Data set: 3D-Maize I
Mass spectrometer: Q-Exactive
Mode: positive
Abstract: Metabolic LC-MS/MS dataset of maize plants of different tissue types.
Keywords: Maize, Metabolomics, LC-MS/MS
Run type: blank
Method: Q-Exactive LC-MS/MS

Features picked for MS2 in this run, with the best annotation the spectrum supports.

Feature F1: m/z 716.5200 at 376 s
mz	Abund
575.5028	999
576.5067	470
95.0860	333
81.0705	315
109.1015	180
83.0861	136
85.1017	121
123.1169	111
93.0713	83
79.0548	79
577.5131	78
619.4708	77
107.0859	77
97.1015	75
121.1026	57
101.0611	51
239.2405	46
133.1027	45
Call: Level 3: PE 34:2 | C39H74NO8P | [M+H]+.
Annotated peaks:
  79.0548 C6H7+
  81.0705 C6H9+
  83.0861 C6H11+
  85.1017 C6H13+
  95.0860 C7H11+
  97.1015 C7H13+
  107.0859 C8H11+
  109.1015 C8H13+
  121.1026 C9H13+
  123.1169 C9H15+
  575.5028 C37H67O4+
  619.4708 C34H68O7P+ (C5H7NO lost)

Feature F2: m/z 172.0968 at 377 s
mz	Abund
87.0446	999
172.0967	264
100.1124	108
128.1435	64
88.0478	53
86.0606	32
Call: Ion formula C8H14NO3+; adduct and structure open.
Annotated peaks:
  87.0446 C4H7O2+ (C4H7NO lost)
  100.1124 C6H14N+ (C2O3 lost)
  172.0967 C8H14NO3+ precursor

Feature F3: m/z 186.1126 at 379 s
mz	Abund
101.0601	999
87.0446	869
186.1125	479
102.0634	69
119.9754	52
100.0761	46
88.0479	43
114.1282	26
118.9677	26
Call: Ion formula C9H16NO3+; adduct and structure open.
Annotated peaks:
  87.0446 C4H7O2+ (C5H9NO lost)
  100.0761 C5H10NO+ (C4H6O2 lost)
  101.0601 C5H9O2+ (C4H7NO lost)
  186.1125 C9H16NO3+ precursor

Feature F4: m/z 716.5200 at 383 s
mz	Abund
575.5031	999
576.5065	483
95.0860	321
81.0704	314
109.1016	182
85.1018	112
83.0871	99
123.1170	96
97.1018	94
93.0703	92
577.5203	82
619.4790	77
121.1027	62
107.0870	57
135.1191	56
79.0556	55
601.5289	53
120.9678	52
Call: PE 34:2, C39H74NO8P, [M+H]+; phosphatidylethanolamine by its class-specific fragments.
Annotated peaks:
  81.0704 C6H9+
  85.1018 C6H13+
  93.0703 C7H9+
  95.0860 C7H11+
  97.1018 C7H13+
  109.1016 C8H13+
  123.1170 C9H15+
  575.5031 C37H67O4+
  577.5203 C37H69O4+

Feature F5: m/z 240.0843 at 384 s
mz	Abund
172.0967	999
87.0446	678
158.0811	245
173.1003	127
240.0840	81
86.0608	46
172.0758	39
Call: Ion C9H15NNaO5+, likely [M+Na]+ of C9H15NO5; structure open. Likely class: Carboxylic acids and derivatives. Another ion of the same compound would help confirm this.
Annotated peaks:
  86.0608 C4H8NO+
  87.0446 C4H7O2+
  158.0811 C7H12NO3+ (C2H3NaO2 lost)
  172.0967 C8H14NO3+ (CHNaO2 lost)
  240.0840 C9H15NNaO5+ precursor

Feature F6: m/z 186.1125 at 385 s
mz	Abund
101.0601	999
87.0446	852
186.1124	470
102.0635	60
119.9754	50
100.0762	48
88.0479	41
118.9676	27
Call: Ion formula C9H16NO3+; adduct and structure open.
Annotated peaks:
  87.0446 C4H7O2+ (C5H9NO lost)
  100.0762 C5H10NO+ (C4H6O2 lost)
  101.0601 C5H9O2+ (C4H7NO lost)
  186.1124 C9H16NO3+ precursor

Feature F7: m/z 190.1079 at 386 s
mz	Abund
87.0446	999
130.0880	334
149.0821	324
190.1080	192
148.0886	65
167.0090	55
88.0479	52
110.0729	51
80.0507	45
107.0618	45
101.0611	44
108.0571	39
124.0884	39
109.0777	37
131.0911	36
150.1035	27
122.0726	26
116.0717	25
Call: Ion formula C8H16NO4+; adduct and structure open.
Annotated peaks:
  80.0507 C5H6N+
  87.0446 C4H7O2+
  149.0821 C6H13O4+ (C2H3N lost)
  190.1080 C8H16NO4+ precursor

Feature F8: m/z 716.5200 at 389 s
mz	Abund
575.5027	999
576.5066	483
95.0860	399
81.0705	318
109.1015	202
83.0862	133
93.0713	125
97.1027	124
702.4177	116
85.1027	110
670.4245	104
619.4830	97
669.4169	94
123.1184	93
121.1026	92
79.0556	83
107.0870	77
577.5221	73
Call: Level 3: PE 34:2 | C39H74NO8P | [M+H]+. Only the total of carbons and double bonds is known.
Annotated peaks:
  81.0705 C6H9+
  83.0862 C6H11+
  95.0860 C7H11+
  109.1015 C8H13+
  575.5027 C37H67O4+
  577.5221 C37H69O4+

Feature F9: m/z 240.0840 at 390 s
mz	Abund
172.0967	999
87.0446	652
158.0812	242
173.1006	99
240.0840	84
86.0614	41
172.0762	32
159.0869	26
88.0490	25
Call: Ion C9H15NNaO5+, likely [M+Na]+ of C9H15NO5; structure open. Likely class: Carboxylic acids and derivatives. Another ion of the same compound would help confirm this.
Annotated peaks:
  87.0446 C4H7O2+
  158.0812 C7H12NO3+ (C2H3NaO2 lost)
  172.0967 C8H14NO3+ (CHNaO2 lost)
  240.0840 C9H15NNaO5+ precursor

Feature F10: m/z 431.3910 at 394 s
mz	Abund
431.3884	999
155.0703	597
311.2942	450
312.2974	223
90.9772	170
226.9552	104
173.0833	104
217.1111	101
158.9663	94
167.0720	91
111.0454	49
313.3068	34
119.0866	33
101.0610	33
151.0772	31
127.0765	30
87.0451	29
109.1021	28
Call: Not annotated.

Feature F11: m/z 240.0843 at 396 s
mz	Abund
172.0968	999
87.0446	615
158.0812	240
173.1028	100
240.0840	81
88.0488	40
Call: Ion C9H15NNaO5+, likely [M+Na]+ of C9H15NO5; structure open. Likely class: Carboxylic acids and derivatives. Another ion of the same compound would help confirm this.
Annotated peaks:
  87.0446 C4H7O2+
  158.0812 C7H12NO3+ (C2H3NaO2 lost)
  172.0968 C8H14NO3+ (CHNaO2 lost)
  240.0840 C9H15NNaO5+ precursor

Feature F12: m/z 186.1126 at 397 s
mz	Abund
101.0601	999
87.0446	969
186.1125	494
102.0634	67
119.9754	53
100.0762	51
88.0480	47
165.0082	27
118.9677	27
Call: Ion formula C9H16NO3+; adduct and structure open.
Annotated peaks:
  87.0446 C4H7O2+ (C5H9NO lost)
  100.0762 C5H10NO+ (C4H6O2 lost)
  101.0601 C5H9O2+ (C4H7NO lost)
  186.1125 C9H16NO3+ precursor

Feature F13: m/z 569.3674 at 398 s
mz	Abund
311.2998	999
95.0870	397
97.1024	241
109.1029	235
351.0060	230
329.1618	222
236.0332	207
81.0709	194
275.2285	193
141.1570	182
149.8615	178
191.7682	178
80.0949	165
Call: No annotation.

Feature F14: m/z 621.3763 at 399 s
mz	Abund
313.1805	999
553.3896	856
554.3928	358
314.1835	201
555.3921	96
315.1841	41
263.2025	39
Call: Not annotated.

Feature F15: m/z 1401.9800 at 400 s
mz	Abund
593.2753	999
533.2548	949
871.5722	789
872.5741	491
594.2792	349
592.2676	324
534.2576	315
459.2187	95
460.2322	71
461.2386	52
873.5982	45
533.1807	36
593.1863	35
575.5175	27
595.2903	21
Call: Unknown.

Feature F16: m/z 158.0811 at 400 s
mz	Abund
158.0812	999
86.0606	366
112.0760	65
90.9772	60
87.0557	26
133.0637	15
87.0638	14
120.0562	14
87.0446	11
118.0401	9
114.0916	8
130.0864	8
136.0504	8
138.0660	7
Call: Ion formula C7H12NO3+; adduct and structure open.
Annotated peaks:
  86.0606 C4H8NO+ (C3H4O2 lost)
  112.0760 C6H10NO+ (CH2O2 lost)
  158.0812 C7H12NO3+ precursor

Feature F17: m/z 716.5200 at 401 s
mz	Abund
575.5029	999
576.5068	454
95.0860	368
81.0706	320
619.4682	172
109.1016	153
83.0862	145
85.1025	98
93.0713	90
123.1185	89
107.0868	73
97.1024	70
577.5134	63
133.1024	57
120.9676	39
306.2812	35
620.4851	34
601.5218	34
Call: Level 3: PE 34:2 | C39H74NO8P | [M+H]+.
Annotated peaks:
  81.0706 C6H9+
  83.0862 C6H11+
  95.0860 C7H11+
  97.1024 C7H13+
  107.0868 C8H11+
  109.1016 C8H13+
  133.1024 C10H13+
  575.5029 C37H67O4+

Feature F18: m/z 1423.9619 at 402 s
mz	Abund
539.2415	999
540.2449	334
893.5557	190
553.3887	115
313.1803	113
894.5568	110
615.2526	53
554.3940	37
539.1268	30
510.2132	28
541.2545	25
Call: No annotation.

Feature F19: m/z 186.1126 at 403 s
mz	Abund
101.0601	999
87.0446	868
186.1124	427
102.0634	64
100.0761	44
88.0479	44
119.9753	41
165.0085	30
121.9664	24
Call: Ion formula C9H16NO3+; adduct and structure open.
Annotated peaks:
  87.0446 C4H7O2+ (C5H9NO lost)
  100.0761 C5H10NO+ (C4H6O2 lost)
  101.0601 C5H9O2+ (C4H7NO lost)
  186.1124 C9H16NO3+ precursor

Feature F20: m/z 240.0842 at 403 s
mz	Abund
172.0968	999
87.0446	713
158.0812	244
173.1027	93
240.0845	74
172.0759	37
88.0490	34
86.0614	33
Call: Ion C9H15NNaO5+, likely [M+Na]+ of C9H15NO5; structure open. Likely class: Carboxylic acids and derivatives. Another ion of the same compound would help confirm this.
Annotated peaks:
  87.0446 C4H7O2+
  158.0812 C7H12NO3+ (C2H3NaO2 lost)
  172.0968 C8H14NO3+ (CHNaO2 lost)
  240.0845 C9H15NNaO5+ precursor

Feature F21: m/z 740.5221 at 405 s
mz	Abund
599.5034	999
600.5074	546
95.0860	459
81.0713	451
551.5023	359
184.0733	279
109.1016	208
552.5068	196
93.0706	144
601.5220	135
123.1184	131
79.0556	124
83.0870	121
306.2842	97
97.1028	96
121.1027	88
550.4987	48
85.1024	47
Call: Ion formula C41H75NO8P+; adduct and structure open. Likely class: Glycerophospholipids.
Annotated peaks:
  85.1024 C6H13+
  93.0706 C7H9+
  95.0860 C7H11+
  109.1016 C8H13+
  184.0733 C5H15NO4P+
  599.5034 C39H67O4+
  601.5220 C39H69O4+

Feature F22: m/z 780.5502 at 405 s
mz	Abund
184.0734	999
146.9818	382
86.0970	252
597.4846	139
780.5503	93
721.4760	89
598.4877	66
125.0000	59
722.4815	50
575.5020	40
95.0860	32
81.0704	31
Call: Ion formula C42H80NNaO8P+; adduct and structure open. Likely class: Glycerophospholipids.
Annotated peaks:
  86.0970 C5H12N+
  146.9818 C2H5NaO4P+
  780.5503 C42H80NNaO8P+ precursor

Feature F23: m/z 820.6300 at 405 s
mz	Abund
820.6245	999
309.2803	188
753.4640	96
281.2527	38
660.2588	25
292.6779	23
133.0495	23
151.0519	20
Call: Not annotated.

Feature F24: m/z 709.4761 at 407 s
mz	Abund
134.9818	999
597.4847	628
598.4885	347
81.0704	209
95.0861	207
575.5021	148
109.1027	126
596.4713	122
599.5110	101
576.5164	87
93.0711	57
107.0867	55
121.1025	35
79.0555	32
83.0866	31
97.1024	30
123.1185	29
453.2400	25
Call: Ion C38H71NaO8P+, likely [M+Na]+ of C38H71O8P; structure open. Likely class: Glycerophospholipids.
Annotated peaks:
  81.0704 C6H9+
  93.0711 C7H9+
  95.0861 C7H11+
  107.0867 C8H11+
  134.9818 CH5NaO4P+
  575.5021 C35H68NaO4+
Structure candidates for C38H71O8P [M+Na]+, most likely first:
  CCCCCC=CCC=CCCCCCCCC(=O)OC(COC(=O)CCCCCCCCCCCCCCC)COP(=O)(O)OC: 0.30
  CCCCCC=CCC=CCCCCCCCC(=O)OCC(COP(=O)(O)OC)OC(=O)CCCCCCCCCCCCCCC (in silico): 0.05
  CCCCCCC=CCC=CCCCCCCCC(=O)OC(COC(=O)CCCCCCCCCCCCCC)COP(=O)(O)OC: 0.04
  CCCCCC=CCC=CCCCCCCCCCC(=O)OC(COC(=O)CCCCCCCCCCCCC)COP(=O)(O)OC: 0.03
  none of these: 0.58

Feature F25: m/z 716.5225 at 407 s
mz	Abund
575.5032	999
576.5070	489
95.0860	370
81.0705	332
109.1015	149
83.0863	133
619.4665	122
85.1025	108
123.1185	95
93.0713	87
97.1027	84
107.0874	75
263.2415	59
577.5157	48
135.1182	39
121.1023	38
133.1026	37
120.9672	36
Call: PE 34:2, C39H74NO8P, [M+H]+; phosphatidylethanolamine by its class-specific fragments.
Annotated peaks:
  81.0705 C6H9+
  83.0863 C6H11+
  95.0860 C7H11+
  109.1015 C8H13+
  575.5032 C37H67O4+

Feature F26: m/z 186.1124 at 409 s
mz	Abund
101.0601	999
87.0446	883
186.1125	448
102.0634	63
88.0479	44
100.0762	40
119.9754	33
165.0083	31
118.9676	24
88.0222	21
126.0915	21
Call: Ion formula C9H16NO3+; adduct and structure open.
Annotated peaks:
  87.0446 C4H7O2+ (C5H9NO lost)
  100.0762 C5H10NO+ (C4H6O2 lost)
  101.0601 C5H9O2+ (C4H7NO lost)
  186.1125 C9H16NO3+ precursor

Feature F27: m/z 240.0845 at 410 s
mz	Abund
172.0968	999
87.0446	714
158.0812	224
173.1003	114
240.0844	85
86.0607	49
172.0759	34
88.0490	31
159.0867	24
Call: Ion C9H15NNaO5+, likely [M+Na]+ of C9H15NO5; structure open. Likely class: Carboxylic acids and derivatives. Another ion of the same compound would help confirm this.
Annotated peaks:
  86.0607 C4H8NO+
  87.0446 C4H7O2+
  158.0812 C7H12NO3+ (C2H3NaO2 lost)
  172.0968 C8H14NO3+ (CHNaO2 lost)
  240.0844 C9H15NNaO5+ precursor

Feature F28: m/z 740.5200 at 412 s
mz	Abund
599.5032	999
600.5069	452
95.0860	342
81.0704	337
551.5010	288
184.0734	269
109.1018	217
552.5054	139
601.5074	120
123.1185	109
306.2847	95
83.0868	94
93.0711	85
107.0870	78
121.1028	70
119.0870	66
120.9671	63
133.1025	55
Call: Ion formula C41H75NO8P+; adduct and structure open. Likely class: Glycerophospholipids.
Annotated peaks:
  81.0704 C6H9+
  93.0711 C7H9+
  95.0860 C7H11+
  109.1018 C8H13+
  133.1025 C10H13+
  184.0734 C5H15NO4P+
  599.5032 C39H67O4+

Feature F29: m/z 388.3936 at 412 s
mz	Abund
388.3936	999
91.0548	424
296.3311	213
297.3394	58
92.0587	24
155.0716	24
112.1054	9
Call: [M]+ of C27H50N: N-Benzyldimethylstearyl ammonium, CCCCCCCCCCCCCCCCCC[N+](C)(C)Cc1ccccc1, or an isomer much like it. Likely class: Benzene and substituted derivatives.
Annotated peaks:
  91.0548 C7H7+
  296.3311 C20H42N+ (C7H8 lost)
  388.3936 C27H50N+ precursor
Structure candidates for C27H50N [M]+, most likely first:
  N-Benzyldimethylstearyl ammonium, CCCCCCCCCCCCCCCCCC[N+](C)(C)Cc1ccccc1: 0.96
  none of these: 0.04
